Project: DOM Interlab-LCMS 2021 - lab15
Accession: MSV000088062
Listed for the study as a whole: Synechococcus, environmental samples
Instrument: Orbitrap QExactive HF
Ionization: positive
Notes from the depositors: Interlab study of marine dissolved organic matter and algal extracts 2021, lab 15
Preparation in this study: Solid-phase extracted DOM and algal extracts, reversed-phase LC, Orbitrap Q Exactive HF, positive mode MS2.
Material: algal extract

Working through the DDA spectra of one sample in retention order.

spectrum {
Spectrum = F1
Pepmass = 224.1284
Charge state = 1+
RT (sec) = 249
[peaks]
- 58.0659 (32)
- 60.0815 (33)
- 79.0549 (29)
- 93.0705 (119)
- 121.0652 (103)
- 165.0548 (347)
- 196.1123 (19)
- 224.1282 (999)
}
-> Composition C12H18NO3+; not identified further.
Peak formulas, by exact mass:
m/z 58.0659 C3H8N+
m/z 60.0815 C3H10N+
m/z 79.0549 C6H7+
m/z 93.0705 C7H9+
m/z 121.0652 C8H9O+
m/z 165.0548 C9H9O3+ (loss of C3H9N)
m/z 224.1282 precursor

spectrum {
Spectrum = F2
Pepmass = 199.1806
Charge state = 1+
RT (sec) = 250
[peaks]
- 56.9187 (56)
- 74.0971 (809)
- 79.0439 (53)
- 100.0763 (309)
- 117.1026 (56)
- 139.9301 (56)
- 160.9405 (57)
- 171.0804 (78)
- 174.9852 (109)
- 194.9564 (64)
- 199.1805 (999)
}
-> Likely formula C11H22N2O ([M+H]+, ion C11H23N2O+).
Candidates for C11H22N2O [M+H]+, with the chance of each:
3-cyclohexyl-1,1-diethylurea, CCN(CC)C(=O)NC1CCCCC1 (23%)
3-(cyclopentylmethyl)-1,1-diethylurea, CCN(CC)C(=O)NCC1CCCC1 (6%)
something else (71%)
Peak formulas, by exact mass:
m/z 74.0971 C4H12N+
m/z 100.0763 C5H10NO+ (loss of C6H13N)
m/z 117.1026 C5H13N2O+ (loss of C6H10)
m/z 199.1805 precursor

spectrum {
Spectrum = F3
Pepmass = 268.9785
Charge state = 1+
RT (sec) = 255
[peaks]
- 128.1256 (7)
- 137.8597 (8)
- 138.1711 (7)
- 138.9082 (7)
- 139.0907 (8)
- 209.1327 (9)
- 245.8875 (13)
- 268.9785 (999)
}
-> Not annotated.

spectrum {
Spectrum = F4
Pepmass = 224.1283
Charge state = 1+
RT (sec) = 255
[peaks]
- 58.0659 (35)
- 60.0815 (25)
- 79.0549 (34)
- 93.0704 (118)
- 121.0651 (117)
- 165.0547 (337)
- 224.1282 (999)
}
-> Composition C12H18NO3+; not identified further.
Peak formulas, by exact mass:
m/z 58.0659 C3H8N+
m/z 60.0815 C3H10N+
m/z 79.0549 C6H7+
m/z 93.0704 C7H9+
m/z 121.0651 C8H9O+
m/z 165.0547 C9H9O3+ (loss of C3H9N)
m/z 224.1282 precursor

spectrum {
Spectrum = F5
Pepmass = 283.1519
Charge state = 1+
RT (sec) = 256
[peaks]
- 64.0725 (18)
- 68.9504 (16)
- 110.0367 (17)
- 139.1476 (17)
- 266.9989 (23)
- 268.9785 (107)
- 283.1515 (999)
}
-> Unassigned.

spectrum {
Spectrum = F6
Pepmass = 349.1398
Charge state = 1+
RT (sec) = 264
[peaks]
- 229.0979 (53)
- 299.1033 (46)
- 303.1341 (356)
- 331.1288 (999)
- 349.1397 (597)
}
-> Likely formula C17H20N2O6 ([M+H]+, ion C17H21N2O6+).
Peak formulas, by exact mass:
m/z 229.0979 C13H13N2O2+
m/z 299.1033 C16H15N2O4+ (loss of CH6O2)
m/z 303.1341 C16H19N2O4+ (loss of CH2O2)
m/z 331.1288 C17H19N2O5+ (loss of H2O)
m/z 349.1397 precursor

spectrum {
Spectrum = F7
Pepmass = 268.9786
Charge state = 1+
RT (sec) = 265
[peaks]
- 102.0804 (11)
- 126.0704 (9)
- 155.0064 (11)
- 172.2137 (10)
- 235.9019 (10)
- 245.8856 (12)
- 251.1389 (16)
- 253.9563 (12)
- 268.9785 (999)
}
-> Not annotated.

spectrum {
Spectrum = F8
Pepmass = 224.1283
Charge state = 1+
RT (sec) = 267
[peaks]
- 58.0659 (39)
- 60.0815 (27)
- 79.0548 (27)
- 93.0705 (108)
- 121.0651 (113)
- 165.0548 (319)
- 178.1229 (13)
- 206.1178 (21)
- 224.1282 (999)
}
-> Composition C12H18NO3+; not identified further.
Peak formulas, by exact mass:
m/z 58.0659 C3H8N+
m/z 60.0815 C3H10N+
m/z 79.0548 C6H7+
m/z 93.0705 C7H9+
m/z 121.0651 C8H9O+
m/z 165.0548 C9H9O3+ (loss of C3H9N)
m/z 178.1229 C11H16NO+ (loss of CH2O2)
m/z 206.1178 C12H16NO2+ (loss of H2O)
m/z 224.1282 precursor

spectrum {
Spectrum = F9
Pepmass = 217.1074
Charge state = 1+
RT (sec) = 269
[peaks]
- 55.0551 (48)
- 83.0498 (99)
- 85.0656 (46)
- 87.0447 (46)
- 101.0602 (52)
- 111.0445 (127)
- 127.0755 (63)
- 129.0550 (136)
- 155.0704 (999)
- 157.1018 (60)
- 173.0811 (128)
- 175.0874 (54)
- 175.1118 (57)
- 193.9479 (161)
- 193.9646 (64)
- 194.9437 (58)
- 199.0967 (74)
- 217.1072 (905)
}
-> Likely formula C10H16O5 ([M+H]+, ion C10H17O5+).
Candidates, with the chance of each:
Lactone G (AA-DEG), O=C1CCCCC(=O)OCCOCCO1 as [M+H]+ (30%)
bis(2-hydroxyethyl) hexanedioate, O=C(CCCCC(=O)OCCO)OCCO as [M+H-H2O]+ (20%)
something else (50%)
Peak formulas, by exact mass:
m/z 55.0551 C4H7+
m/z 83.0498 C5H7O+
m/z 85.0656 C5H9O+
m/z 87.0447 C4H7O2+
m/z 101.0602 C5H9O2+
m/z 111.0445 C6H7O2+
m/z 127.0755 C7H11O2+ (loss of C3H6O3)
m/z 129.0550 C6H9O3+ (loss of C4H8O2)
m/z 155.0704 C8H11O3+ (loss of C2H6O2)
m/z 173.0811 C8H13O4+ (loss of C2H4O)
m/z 199.0967 C10H15O4+ (loss of H2O)
m/z 217.1072 precursor

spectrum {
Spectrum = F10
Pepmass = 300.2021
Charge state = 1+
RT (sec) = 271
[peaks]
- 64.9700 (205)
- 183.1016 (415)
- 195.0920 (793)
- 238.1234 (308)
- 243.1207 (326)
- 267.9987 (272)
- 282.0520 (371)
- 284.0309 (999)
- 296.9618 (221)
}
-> No annotation.

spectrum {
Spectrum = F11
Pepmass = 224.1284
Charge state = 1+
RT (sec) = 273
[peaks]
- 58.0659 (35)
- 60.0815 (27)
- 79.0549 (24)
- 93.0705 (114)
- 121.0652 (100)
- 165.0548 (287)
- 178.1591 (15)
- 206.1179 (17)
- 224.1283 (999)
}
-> Composition C12H18NO3+; not identified further.
Peak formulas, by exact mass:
m/z 58.0659 C3H8N+
m/z 60.0815 C3H10N+
m/z 79.0549 C6H7+
m/z 93.0705 C7H9+
m/z 121.0652 C8H9O+
m/z 165.0548 C9H9O3+ (loss of C3H9N)
m/z 206.1179 C12H16NO2+ (loss of H2O)
m/z 224.1283 precursor

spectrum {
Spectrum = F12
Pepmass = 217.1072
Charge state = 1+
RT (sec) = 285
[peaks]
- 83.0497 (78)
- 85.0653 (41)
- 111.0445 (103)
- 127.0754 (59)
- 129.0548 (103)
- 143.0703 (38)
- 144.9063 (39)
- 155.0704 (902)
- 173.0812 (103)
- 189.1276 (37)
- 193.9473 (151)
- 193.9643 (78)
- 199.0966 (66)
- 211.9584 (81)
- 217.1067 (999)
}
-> Likely formula C10H16O5 ([M+H]+, ion C10H17O5+).
Candidates, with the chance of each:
Lactone G (AA-DEG), O=C1CCCCC(=O)OCCOCCO1 as [M+H]+ (30%)
bis(2-hydroxyethyl) hexanedioate, O=C(CCCCC(=O)OCCO)OCCO as [M+H-H2O]+ (20%)
something else (50%)
Peak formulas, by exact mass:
m/z 83.0497 C5H7O+
m/z 85.0653 C5H9O+
m/z 111.0445 C6H7O2+
m/z 127.0754 C7H11O2+ (loss of C3H6O3)
m/z 129.0548 C6H9O3+ (loss of C4H8O2)
m/z 143.0703 C7H11O3+ (loss of C3H6O2)
m/z 155.0704 C8H11O3+ (loss of C2H6O2)
m/z 173.0812 C8H13O4+ (loss of C2H4O)
m/z 199.0966 C10H15O4+ (loss of H2O)
m/z 217.1067 precursor

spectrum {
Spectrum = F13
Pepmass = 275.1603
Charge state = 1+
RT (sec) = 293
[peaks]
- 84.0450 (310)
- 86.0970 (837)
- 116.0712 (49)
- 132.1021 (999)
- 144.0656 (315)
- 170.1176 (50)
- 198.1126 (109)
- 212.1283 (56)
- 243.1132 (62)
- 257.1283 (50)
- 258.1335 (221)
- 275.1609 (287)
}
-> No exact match. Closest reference: gamma-Glutamylleucine, CC(C)CC(NC(=O)CCC(N)C(=O)O)C(=O)O ([M+H]+ 261.1445), shifted by +14.0157 (+CH2). That gives C12H22N2O5 ([M+H]+). Reads as one more CH2 (methylated form or homolog).
Peak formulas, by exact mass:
m/z 84.0450 C4H6NO+
m/z 86.0970 C5H12N+
m/z 116.0712 C5H10NO2+
m/z 132.1021 C6H14NO2+
m/z 144.0656 C6H10NO3+
m/z 170.1176 C9H16NO2+
m/z 198.1126 C10H16NO3+ (loss of C2H7NO2)
m/z 212.1283 C11H18NO3+ (loss of CH5NO2)
m/z 258.1335 C12H20NO5+ (loss of NH3)
m/z 275.1609 precursor

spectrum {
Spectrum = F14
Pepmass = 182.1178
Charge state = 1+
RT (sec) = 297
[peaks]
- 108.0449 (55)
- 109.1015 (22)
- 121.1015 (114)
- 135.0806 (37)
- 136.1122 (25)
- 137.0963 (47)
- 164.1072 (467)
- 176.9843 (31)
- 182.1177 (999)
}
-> Composition C10H16NO2+; not identified further.
Candidates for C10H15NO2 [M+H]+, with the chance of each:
1,8,8-trimethyl-3-azabicyclo[3.2.1]octane-2,4-dione, CC12CCC(C(=O)NC1=O)C2(C)C (10%)
something else (90%)
Peak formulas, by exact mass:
m/z 108.0449 C6H6NO+ (loss of C4H10O)
m/z 109.1015 C8H13+ (loss of C2H3NO2)
m/z 121.1015 C9H13+ (loss of CH3NO2)
m/z 135.0806 C9H11O+ (loss of CH5NO)
m/z 136.1122 C9H14N+ (loss of CH2O2)
m/z 137.0963 C9H13O+ (loss of CH3NO)
m/z 164.1072 C10H14NO+ (loss of H2O)
m/z 182.1177 precursor

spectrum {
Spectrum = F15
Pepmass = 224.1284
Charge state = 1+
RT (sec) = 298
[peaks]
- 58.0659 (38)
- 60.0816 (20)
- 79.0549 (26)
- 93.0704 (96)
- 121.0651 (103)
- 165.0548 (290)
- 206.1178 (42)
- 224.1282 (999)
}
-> Composition C12H18NO3+; not identified further.
Peak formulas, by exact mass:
m/z 58.0659 C3H8N+
m/z 60.0816 C3H10N+
m/z 79.0549 C6H7+
m/z 93.0704 C7H9+
m/z 121.0651 C8H9O+
m/z 165.0548 C9H9O3+ (loss of C3H9N)
m/z 206.1178 C12H16NO2+ (loss of H2O)
m/z 224.1282 precursor

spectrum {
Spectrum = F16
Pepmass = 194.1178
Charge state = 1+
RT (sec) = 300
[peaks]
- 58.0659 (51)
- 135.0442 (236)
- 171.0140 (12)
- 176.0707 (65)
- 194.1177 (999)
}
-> Likely formula C11H15NO2 ([M+H]+, ion C11H16NO2+).
Peak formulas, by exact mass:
m/z 58.0659 C3H8N+
m/z 135.0442 C8H7O2+ (loss of C3H9N)
m/z 194.1177 precursor

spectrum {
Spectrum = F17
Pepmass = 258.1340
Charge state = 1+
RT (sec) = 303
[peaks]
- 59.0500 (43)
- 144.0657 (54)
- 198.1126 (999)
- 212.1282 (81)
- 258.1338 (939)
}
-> Composition C12H20NO5+; not identified further. Class: Carboxylic acids and derivatives.
Peak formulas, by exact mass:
m/z 59.0500 C3H7O+
m/z 144.0657 C6H10NO3+
m/z 198.1126 C10H16NO3+ (loss of C2H4O2)
m/z 212.1282 C11H18NO3+ (loss of CH2O2)
m/z 258.1338 precursor

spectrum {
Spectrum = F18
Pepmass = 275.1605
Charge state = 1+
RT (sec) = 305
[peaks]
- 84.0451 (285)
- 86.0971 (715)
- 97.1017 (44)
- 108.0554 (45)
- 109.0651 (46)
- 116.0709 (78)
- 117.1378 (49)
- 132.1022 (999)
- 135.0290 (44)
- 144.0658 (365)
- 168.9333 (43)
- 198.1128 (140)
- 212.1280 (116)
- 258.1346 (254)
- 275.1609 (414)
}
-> Likely formula C12H22N2O5 ([M+H]+, ion C12H23N2O5+).
Candidates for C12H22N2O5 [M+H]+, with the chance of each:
COC(=O)C(N)CCC(=O)NC(CC(C)C)C(=O)O (in silico) (8%)
CCC(C)C(NC(=O)CCC(N)C(=O)OC)C(=O)O (in silico) (3%)
something else (89%)
Peak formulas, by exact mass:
m/z 84.0451 C4H6NO+
m/z 86.0971 C5H12N+
m/z 97.1017 C7H13+
m/z 109.0651 C7H9O+
m/z 116.0709 C5H10NO2+
m/z 132.1022 C6H14NO2+
m/z 135.0290 C4H7O5+
m/z 144.0658 C6H10NO3+
m/z 198.1128 C10H16NO3+ (loss of C2H7NO2)
m/z 212.1280 C11H18NO3+ (loss of CH5NO2)
m/z 258.1346 C12H20NO5+ (loss of NH3)
m/z 275.1609 precursor

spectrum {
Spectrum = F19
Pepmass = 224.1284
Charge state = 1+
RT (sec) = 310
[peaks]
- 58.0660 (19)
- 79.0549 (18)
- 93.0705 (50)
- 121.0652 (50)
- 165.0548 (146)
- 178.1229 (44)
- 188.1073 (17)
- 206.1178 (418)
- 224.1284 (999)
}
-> Composition C12H18NO3+; not identified further.
Peak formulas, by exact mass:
m/z 58.0660 C3H8N+
m/z 79.0549 C6H7+
m/z 93.0705 C7H9+
m/z 121.0652 C8H9O+
m/z 165.0548 C9H9O3+ (loss of C3H9N)
m/z 178.1229 C11H16NO+ (loss of CH2O2)
m/z 188.1073 C12H14NO+ (loss of 2 H2O)
m/z 206.1178 C12H16NO2+ (loss of H2O)
m/z 224.1284 precursor

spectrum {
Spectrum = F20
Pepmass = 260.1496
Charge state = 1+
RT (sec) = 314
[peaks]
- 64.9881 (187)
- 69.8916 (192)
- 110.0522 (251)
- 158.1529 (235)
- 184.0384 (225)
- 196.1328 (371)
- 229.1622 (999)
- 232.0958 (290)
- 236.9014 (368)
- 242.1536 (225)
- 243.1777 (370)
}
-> No confident match or formula.

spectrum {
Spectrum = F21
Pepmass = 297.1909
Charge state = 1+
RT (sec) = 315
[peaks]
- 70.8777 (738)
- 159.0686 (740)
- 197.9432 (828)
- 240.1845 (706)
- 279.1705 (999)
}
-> No confident match or formula.

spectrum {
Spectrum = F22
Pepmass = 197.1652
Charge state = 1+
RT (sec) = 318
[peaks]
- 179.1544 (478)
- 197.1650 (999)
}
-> Composition C11H21N2O+; not identified further.
Peak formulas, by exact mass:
m/z 179.1544 C11H19N2+ (loss of H2O)
m/z 197.1650 precursor

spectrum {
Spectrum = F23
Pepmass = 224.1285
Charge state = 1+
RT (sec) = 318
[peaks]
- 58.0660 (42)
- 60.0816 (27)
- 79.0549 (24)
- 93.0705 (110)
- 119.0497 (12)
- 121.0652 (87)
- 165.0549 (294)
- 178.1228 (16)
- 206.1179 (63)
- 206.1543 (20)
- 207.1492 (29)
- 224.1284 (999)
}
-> Composition C12H18NO3+; not identified further.
Peak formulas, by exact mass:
m/z 58.0660 C3H8N+
m/z 60.0816 C3H10N+
m/z 79.0549 C6H7+
m/z 93.0705 C7H9+
m/z 119.0497 C8H7O+
m/z 121.0652 C8H9O+
m/z 165.0549 C9H9O3+ (loss of C3H9N)
m/z 178.1228 C11H16NO+ (loss of CH2O2)
m/z 206.1179 C12H16NO2+ (loss of H2O)
m/z 224.1284 precursor

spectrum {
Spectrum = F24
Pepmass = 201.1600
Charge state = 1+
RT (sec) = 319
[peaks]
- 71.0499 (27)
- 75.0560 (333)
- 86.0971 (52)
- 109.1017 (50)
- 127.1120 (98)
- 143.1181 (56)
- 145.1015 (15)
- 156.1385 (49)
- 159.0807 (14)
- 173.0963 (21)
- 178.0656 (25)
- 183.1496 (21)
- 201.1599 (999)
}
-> Likely formula C10H20N2O2 ([M+H]+, ion C10H21N2O2+).
Candidates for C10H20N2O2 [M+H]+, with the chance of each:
N-(2-amino-2-oxoethyl)octanamide, CCCCCCCC(=O)NCC(N)=O (17%)
Valrocemide, CCCC(CCC)C(=O)NCC(N)=O (3%)
something else (80%)
Peak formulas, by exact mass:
m/z 71.0499 C4H7O+
m/z 75.0560 C2H7N2O+
m/z 86.0971 C5H12N+
m/z 109.1017 C8H13+ (loss of C2H8N2O2)
m/z 127.1120 C8H15O+ (loss of C2H6N2O)
m/z 143.1181 C7H15N2O+ (loss of C3H6O)
m/z 156.1385 C9H18NO+ (loss of CH3NO)
m/z 183.1496 C10H19N2O+ (loss of H2O)
m/z 201.1599 precursor

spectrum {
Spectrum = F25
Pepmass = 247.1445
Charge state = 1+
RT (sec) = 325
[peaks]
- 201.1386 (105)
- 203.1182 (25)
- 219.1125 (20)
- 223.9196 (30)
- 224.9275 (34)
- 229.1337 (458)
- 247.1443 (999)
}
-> Composition C14H19N2O2+; not identified further.
Peak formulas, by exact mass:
m/z 201.1386 C13H17N2+ (loss of CH2O2)
m/z 203.1182 C12H15N2O+ (loss of C2H4O)
m/z 219.1125 C12H15N2O2+ (loss of C2H4)
m/z 229.1337 C14H17N2O+ (loss of H2O)
m/z 247.1443 precursor

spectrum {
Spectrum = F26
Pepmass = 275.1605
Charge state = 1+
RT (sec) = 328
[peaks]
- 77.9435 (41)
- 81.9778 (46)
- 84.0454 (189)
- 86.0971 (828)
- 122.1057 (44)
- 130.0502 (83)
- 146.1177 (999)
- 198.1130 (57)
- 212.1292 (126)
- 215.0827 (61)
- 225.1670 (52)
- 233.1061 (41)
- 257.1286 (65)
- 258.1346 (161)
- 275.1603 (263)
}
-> Likely formula C12H22N2O5 ([M+H]+, ion C12H23N2O5+).
Candidates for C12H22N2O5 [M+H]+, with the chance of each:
COC(=O)C(CC(C)C)NC(=O)CCC(N)C(=O)O (in silico) (23%)
something else (77%)
Peak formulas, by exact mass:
m/z 84.0454 C4H6NO+
m/z 86.0971 C5H12N+
m/z 130.0502 C5H8NO3+
m/z 146.1177 C7H16NO2+
m/z 198.1130 C10H16NO3+ (loss of C2H7NO2)
m/z 212.1292 C11H18NO3+ (loss of CH5NO2)
m/z 258.1346 C12H20NO5+ (loss of NH3)
m/z 275.1603 precursor

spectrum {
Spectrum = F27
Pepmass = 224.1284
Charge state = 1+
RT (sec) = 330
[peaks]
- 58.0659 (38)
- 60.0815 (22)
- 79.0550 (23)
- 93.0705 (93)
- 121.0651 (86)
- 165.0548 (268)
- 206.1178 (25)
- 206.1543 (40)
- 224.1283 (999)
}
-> Composition C12H18NO3+; not identified further.
Peak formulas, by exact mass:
m/z 58.0659 C3H8N+
m/z 60.0815 C3H10N+
m/z 79.0550 C6H7+
m/z 93.0705 C7H9+
m/z 121.0651 C8H9O+
m/z 165.0548 C9H9O3+ (loss of C3H9N)
m/z 206.1178 C12H16NO2+ (loss of H2O)
m/z 224.1283 precursor

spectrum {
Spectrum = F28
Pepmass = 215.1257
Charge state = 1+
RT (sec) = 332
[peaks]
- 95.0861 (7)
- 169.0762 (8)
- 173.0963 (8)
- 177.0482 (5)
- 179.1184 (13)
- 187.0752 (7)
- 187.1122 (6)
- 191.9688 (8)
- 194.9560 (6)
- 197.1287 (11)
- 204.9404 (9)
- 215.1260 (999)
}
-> Not annotated.

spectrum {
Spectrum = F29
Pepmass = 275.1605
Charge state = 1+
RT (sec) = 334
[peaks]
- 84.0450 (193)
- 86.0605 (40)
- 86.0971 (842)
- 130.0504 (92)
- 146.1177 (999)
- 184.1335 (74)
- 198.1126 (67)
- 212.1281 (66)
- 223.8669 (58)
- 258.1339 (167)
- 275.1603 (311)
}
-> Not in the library, but it fragments like gamma-Glutamylleucine (CC(C)CC(NC(=O)CCC(N)C(=O)O)C(=O)O) offset by +14.0157 = +CH2. Ion C12H23N2O5+, neutral C12H22N2O5. Likely change: one more CH2 (methylated form or homolog).
Peak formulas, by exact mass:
m/z 84.0450 C4H6NO+
m/z 86.0605 C4H8NO+
m/z 86.0971 C5H12N+
m/z 130.0504 C5H8NO3+
m/z 146.1177 C7H16NO2+
m/z 184.1335 C10H18NO2+ (loss of C2H5NO3)
m/z 198.1126 C10H16NO3+ (loss of C2H7NO2)
m/z 212.1281 C11H18NO3+ (loss of CH5NO2)
m/z 258.1339 C12H20NO5+ (loss of NH3)
m/z 275.1603 precursor
